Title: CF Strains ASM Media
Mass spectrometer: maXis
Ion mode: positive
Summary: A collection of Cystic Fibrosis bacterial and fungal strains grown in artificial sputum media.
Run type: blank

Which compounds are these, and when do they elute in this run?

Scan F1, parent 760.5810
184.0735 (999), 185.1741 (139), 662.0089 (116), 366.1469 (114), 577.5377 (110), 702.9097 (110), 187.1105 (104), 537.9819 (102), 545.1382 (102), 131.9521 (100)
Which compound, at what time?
PC 34:1, C42H82NO8P, [M+H]+; phosphatidylcholine by its class-specific fragments. Sum composition; the individual chains are not resolved. Retention 447 s.
Peaks:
  184.0735 = C5H15NO4P+
  187.1105 = C13H15O+
  577.5377 = C41H69O+

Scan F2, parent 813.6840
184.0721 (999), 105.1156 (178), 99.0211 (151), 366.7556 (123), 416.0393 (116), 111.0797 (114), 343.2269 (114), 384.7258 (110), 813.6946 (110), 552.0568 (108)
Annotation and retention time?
Lipid: SM 42:2;O2 (C47H93N2O6P, [M+H]+). Only the total of carbons and double bonds is known. Retention 436 s.
Peaks:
  99.0211 = CH8O3P+
  111.0797 = C7H11O+
  184.0721 = C5H15NO4P+

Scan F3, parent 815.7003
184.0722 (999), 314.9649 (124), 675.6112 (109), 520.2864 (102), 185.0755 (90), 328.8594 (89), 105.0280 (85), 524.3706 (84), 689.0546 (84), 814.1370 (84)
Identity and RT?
Lipid: SM 42:1;O2 (C47H95N2O6P, [M+H]+). Only the total of carbons and double bonds is known. Retention 420 s.
Peaks:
  184.0722 = C5H15NO4P+
  675.6112 = C39H84N2O4P+

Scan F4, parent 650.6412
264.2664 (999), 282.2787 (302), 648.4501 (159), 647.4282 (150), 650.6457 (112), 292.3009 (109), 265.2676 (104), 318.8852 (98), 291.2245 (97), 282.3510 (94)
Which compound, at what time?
Fragments are those of a ceramide. Mass fits Cer 18:1;O2/24:0, C42H83NO3, as [M+H]+. Double-bond positions are not determined. Retention 774 s.
Peaks:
  264.2664 = C18H34N+
  282.2787 = C18H36NO+
  292.3009 = C20H38N+
  650.6457 = C42H84NO3+ (precursor)

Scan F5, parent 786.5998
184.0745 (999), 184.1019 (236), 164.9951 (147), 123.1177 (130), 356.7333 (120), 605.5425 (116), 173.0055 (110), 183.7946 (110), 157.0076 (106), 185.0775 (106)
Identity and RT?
phosphatidylcholine; PC 36:2; C44H84NO8P; [M+H]+. Only the total of carbons and double bonds is known. Retention 443 s.
Peaks:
  123.1177 = C9H15+
  164.9951 = C4H6O5P+

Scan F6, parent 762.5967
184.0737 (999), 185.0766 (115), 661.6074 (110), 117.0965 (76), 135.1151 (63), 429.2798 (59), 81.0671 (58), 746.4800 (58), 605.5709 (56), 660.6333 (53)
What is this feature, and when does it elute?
Lipid: PC 34:0 (C42H84NO8P, [M+H]+). Sum composition; the individual chains are not resolved. Retention 604 s.
Peaks:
  184.0737 = C5H15NO4P+
